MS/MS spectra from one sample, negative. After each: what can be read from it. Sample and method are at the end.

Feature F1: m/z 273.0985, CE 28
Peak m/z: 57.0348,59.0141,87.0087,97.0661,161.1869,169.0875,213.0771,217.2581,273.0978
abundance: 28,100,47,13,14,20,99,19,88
ann: C3H5O-,C2H3O2-,C3H3O3-,C6H9O-,-,C9H13O3-,C10H13O5- (loss of C2H4O2),-,C12H17O7- precursor
Result: The ion is C12H17O7-. Retention 14.4 min.

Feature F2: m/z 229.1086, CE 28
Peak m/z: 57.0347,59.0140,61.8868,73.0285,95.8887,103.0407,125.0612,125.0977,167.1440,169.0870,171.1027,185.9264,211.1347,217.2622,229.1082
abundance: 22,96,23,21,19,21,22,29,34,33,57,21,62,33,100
ann: C3H5O-,C2H3O2-,-,-,-,C4H7O3-,C7H9O2-,C8H13O-,-,C9H13O3- (loss of C2H4O2),C9H15O3- (loss of C2H2O2),-,-,-,C11H17O5- precursor
Result: The ion is C11H17O5-. Retention 14.5 min.

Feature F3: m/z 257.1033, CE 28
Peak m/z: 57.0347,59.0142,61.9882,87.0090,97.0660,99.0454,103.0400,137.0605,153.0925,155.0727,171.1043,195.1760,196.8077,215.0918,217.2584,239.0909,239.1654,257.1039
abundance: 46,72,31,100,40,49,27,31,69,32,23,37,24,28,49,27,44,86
ann: C3H5O-,C2H3O2-,-,C3H3O3-,C6H9O-,C5H7O2-,C4H7O3-,C8H9O2-,C9H13O2-,-,-,-,-,C10H15O5- (loss of C2H2O),-,-,-,C12H17O6- precursor
Result: The ion is C12H17O6-. Retention 14.6 min.

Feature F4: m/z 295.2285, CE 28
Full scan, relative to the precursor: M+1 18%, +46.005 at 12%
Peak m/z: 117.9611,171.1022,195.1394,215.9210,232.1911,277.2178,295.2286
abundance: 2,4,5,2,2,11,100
ann: -,C9H15O3-,C12H19O2-,-,-,C18H29O2- (loss of H2O),C18H31O3- precursor
Result: The ion is C18H31O3-. Likely class: Fatty Acyls. Retention 14.6 min.

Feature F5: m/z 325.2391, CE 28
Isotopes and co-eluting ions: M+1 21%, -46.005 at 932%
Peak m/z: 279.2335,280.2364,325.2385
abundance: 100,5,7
ann: C18H31O2- (loss of CH2O2),-,C19H33O4- precursor
Result: The ion is C19H33O4-. Retention 14.8 min.

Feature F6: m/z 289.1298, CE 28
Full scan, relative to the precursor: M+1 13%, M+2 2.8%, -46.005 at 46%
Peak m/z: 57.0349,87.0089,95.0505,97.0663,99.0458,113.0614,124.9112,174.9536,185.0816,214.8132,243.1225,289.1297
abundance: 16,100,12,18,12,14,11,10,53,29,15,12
ann: C3H5O-,C3H3O3-,C6H7O-,C6H9O-,C5H7O2-,C6H9O2-,-,-,C9H13O4-,-,-,C13H21O7- precursor
Result: The ion is C13H21O7-. Retention 14.6 min.

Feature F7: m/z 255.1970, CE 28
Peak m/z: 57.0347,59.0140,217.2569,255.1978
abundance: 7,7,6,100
ann: C3H5O-,C2H3O2-,-,C15H27O3- precursor
Result: The ion is C15H27O3-. Retention 14.6 min.

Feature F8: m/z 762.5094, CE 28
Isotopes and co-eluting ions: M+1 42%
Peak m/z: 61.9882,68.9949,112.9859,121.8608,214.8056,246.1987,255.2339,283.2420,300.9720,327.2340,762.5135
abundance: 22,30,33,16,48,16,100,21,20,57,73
ann: -,-,-,-,-,-,C16H31O2-,-,-,C22H31O2-,C43H73NO8P- precursor
Result: The ion is C43H73NO8P-. Retention 14.4 min.

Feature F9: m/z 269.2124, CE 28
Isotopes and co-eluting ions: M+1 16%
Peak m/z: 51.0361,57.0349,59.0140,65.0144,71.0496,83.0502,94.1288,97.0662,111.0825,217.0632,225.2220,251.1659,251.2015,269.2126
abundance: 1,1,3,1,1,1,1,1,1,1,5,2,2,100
ann: -,C3H5O-,C2H3O2-,-,C4H7O-,C5H7O-,-,C6H9O-,C7H11O-,-,C15H29O- (loss of CO2),-,C16H27O2- (loss of H2O),C16H29O3- precursor
Result: Ion C16H29O3-, likely [M-H]- of C16H30O3; structure open. Likely class: Fatty Acyls. Retention 14.7 min.
Possible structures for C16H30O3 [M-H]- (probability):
- 0.17 16-oxohexadecanoic acid, O=CCCCCCCCCCCCCCCC(=O)O
- 0.07 15-oxo-hexadecanoic acid, CC(=O)CCCCCCCCCCCCCC(=O)O
- 0.06 14-oxohexadecanoic acid, CCC(=O)CCCCCCCCCCCCC(=O)O
- 0.05 11-Oxohexadecanoic acid, CCCCCC(=O)CCCCCCCCCC(=O)O
- 0.03 4-keto palmitic acid, CCCCCCCCCCCCC(=O)CCC(=O)O
- 0.62 something else

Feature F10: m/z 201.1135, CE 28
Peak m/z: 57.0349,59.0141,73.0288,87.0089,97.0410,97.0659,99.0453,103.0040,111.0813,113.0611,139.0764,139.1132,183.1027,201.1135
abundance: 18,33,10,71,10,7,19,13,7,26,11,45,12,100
ann: C3H5O-,C2H3O2-,C3H5O2-,C3H3O3-,-,C6H9O-,C5H7O2-,C3H3O4- (loss of C7H14),C7H11O- (loss of C3H6O3),C6H9O2- (loss of C4H8O2),C8H11O2- (loss of C2H6O2),C9H15O- (loss of CH2O3),C10H15O3- (loss of H2O),C10H17O4- precursor
Result: The ion is C10H17O4-. Retention 14.6 min.

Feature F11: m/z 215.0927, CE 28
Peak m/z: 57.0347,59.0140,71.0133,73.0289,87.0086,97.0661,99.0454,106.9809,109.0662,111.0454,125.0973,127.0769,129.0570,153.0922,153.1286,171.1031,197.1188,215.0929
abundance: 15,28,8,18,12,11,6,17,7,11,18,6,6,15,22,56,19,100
ann: C3H5O-,C2H3O2-,C3H3O2-,C3H5O2-,C3H3O3-,C6H9O-,C5H7O2-,-,C7H9O-,C6H7O2-,C8H13O- (loss of C2H2O4),C7H11O2- (loss of C3H4O3),-,C9H13O2- (loss of CH2O3),-,C9H15O3- (loss of CO2),-,C10H15O5- precursor
Result: The ion is C10H15O5-. Retention 14.5 min.

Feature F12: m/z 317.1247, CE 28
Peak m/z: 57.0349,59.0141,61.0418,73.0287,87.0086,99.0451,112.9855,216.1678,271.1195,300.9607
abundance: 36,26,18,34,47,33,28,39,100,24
ann: C3H5O-,C2H3O2-,-,C3H5O2-,C3H3O3-,C5H7O2-,-,-,C13H19O6- (loss of CH2O2),-
Result: The ion is C14H21O8-. Retention 14.8 min.

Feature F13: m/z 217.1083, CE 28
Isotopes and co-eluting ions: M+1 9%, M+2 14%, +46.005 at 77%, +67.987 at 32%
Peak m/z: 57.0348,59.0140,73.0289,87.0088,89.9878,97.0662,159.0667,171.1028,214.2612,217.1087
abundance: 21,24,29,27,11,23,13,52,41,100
ann: C3H5O-,C2H3O2-,C3H5O2-,C3H3O3-,-,C6H9O-,C7H11O4- (loss of C3H6O),C9H15O3- (loss of CH2O2),-,C10H17O5- precursor
Result: The ion is C10H17O5-. Retention 14.7 min.

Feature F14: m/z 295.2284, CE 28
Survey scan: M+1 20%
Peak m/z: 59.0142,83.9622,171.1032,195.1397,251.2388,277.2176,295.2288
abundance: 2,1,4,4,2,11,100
ann: C2H3O2-,-,C9H15O3-,C12H19O2-,C17H31O- (loss of CO2),C18H29O2- (loss of H2O),C18H31O3- precursor
Result: The ion is C18H31O3-. Retention 14.8 min.

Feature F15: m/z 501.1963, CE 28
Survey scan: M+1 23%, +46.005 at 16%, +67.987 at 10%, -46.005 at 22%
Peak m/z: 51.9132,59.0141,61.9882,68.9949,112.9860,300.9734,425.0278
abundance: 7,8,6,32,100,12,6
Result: Unassigned. Retention 14.4 min.

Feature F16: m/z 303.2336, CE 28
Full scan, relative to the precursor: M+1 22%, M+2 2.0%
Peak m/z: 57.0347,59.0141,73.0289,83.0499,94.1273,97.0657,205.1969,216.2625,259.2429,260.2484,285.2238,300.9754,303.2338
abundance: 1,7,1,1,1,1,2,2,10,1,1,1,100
ann: C3H5O-,C2H3O2-,C3H5O2-,C5H7O-,-,C6H9O-,C15H25- (loss of C5H6O2),-,C19H31- (loss of CO2),-,C20H29O- (loss of H2O),-,C20H31O2- precursor
Result: Ion C20H31O2-, likely [M-H]- of C20H32O2; structure open. Likely class: Fatty Acyls. Retention 14.7 min.

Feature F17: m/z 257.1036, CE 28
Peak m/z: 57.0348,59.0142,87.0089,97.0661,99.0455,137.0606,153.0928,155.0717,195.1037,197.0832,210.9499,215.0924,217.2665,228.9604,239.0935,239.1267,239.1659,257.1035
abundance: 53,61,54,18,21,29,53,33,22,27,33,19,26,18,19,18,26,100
ann: C3H5O-,C2H3O2-,C3H3O3-,C6H9O-,C5H7O2-,C8H9O2-,C9H13O2-,C8H11O3-,C11H15O3- (loss of CH2O3),-,-,C10H15O5- (loss of C2H2O),-,-,C12H15O5- (loss of H2O),-,-,C12H17O6- precursor
Result: The ion is C12H17O6-. Retention 14.4 min.

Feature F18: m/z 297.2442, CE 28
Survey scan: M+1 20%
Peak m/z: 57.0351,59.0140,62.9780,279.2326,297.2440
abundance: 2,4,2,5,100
ann: C3H5O-,C2H3O2-,-,C18H31O2- (loss of H2O),C18H33O3- precursor
Result: The ion is C18H33O3-. Retention 14.5 min.

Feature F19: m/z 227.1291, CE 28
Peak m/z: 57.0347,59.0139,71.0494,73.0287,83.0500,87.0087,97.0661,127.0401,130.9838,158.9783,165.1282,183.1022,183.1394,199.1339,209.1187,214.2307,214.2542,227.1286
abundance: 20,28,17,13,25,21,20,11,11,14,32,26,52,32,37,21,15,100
ann: C3H5O-,C2H3O2-,C4H7O-,C3H5O2-,C5H7O-,C3H3O3-,C6H9O-,C6H7O3-,-,-,C11H17O- (loss of CH2O3),C10H15O3- (loss of C2H4O),C11H19O2- (loss of CO2),C11H19O3- (loss of CO),C12H17O3- (loss of H2O),-,-,C12H19O4- precursor
Result: The ion is C12H19O4-. Retention 14.7 min.

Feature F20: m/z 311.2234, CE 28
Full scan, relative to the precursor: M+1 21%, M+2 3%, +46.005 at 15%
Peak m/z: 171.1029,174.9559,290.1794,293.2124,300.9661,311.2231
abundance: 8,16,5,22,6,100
ann: C9H15O3-,-,-,C18H29O3- (loss of H2O),-,C18H31O4- precursor
Result: Ion C18H31O4-, likely [M-H]- of C18H32O4; structure open. Retention 14.7 min.

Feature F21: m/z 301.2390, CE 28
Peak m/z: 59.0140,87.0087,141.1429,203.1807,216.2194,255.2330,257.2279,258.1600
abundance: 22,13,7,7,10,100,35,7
ann: C2H3O2-,C3H3O3-,-,C15H23- (loss of C2H10O4),-,C16H31O2- (loss of CH2O2),-,-
Result: The ion is C17H33O4-. Retention 14.6 min.

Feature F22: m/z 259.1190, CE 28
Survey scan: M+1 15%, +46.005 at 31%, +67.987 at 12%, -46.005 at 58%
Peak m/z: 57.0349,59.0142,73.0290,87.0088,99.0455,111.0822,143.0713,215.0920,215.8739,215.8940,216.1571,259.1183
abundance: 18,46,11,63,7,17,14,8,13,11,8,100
ann: C3H5O-,C2H3O2-,C3H5O2-,C3H3O3-,C5H7O2-,C7H11O-,C7H11O3-,C10H15O5- (loss of C2H4O),-,-,-,C12H19O6- precursor
Result: The ion is C12H19O6-. Retention 14.5 min.

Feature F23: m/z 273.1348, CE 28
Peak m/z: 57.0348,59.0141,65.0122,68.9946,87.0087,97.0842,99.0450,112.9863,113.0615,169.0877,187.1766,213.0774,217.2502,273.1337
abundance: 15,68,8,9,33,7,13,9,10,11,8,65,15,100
ann: C3H5O-,C2H3O2-,-,-,C3H3O3-,-,C5H7O2-,-,C6H9O2-,C9H13O3-,-,C10H13O5- (loss of C3H8O),-,C13H21O6- precursor
Result: The ion is C13H21O6-. Retention 14.5 min.

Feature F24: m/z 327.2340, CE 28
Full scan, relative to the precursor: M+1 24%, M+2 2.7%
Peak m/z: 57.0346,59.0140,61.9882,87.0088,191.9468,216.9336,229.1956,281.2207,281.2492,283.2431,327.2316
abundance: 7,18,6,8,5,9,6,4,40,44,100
ann: C3H5O-,C2H3O2-,-,-,-,-,C17H25- (loss of C5H6O2),-,-,C21H31- (loss of CO2),C22H31O2- precursor
Result: The ion is C22H31O2-. Retention 14.4 min.

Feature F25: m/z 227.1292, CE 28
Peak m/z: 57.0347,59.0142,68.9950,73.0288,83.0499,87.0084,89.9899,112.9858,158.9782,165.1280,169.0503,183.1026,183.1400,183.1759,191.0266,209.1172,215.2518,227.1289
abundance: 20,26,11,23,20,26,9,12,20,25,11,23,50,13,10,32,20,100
ann: C3H5O-,C2H3O2-,-,C3H5O2-,C5H7O-,C3H3O3-,-,-,-,C11H17O- (loss of CH2O3),C8H9O4- (loss of C4H10),C10H15O3- (loss of C2H4O),C11H19O2- (loss of CO2),-,-,-,-,C12H19O4- precursor
Result: The ion is C12H19O4-. Retention 14.6 min.

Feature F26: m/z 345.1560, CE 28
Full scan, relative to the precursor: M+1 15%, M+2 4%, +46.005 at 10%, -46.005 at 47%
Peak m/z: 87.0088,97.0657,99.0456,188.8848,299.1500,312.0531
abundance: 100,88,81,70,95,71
ann: C3H3O3-,C6H9O-,C5H7O2-,-,C15H23O6- (loss of CH2O2),-
Result: The ion is C16H25O8-. Retention 14.7 min.

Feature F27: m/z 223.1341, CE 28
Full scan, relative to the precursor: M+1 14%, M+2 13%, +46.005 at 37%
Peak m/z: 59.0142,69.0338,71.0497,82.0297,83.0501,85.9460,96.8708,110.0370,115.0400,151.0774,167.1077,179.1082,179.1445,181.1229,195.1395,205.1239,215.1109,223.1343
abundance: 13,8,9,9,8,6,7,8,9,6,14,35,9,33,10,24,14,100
ann: C2H3O2-,C4H5O-,C4H7O-,-,C5H7O-,-,-,C6H6O2-•,C5H7O3-,C9H11O2- (loss of C4H8O),C10H15O2- (loss of C3H4O),C11H15O2- (loss of C2H4O),C12H19O- (loss of CO2),C11H17O2- (loss of C2H2O),C12H19O2- (loss of CO),C13H17O2- (loss of H2O),-,C13H19O3- precursor
Result: The ion is C13H19O3-. Retention 14.7 min.

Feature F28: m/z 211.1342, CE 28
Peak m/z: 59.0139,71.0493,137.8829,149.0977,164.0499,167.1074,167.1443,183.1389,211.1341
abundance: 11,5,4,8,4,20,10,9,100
ann: C2H3O2-,-,-,C10H13O- (loss of C2H6O2),-,C10H15O2- (loss of C2H4O),C11H19O- (loss of CO2),C11H19O2- (loss of CO),C12H19O3- precursor
Result: Ion C12H19O3-, likely [M-H]- of C12H20O3; structure open. Retention 14.7 min.

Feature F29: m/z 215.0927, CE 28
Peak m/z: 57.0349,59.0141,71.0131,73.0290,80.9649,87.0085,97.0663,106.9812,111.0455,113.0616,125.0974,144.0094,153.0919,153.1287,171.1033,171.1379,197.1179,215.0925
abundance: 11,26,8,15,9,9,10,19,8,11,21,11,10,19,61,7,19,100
ann: C3H5O-,C2H3O2-,C3H3O2-,C3H5O2-,-,C3H3O3-,C6H9O-,-,C6H7O2-,C6H9O2-,C8H13O- (loss of C2H2O4),-,C9H13O2- (loss of CH2O3),-,C9H15O3- (loss of CO2),-,-,C10H15O5- precursor
Result: The ion is C10H15O5-. Retention 14.4 min.

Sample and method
Sample origin: Mus musculus
Acquired on: Thermo Q Exactive HF hybrid Orbitrap
Material: liver
Medium: standard chow diet
Study: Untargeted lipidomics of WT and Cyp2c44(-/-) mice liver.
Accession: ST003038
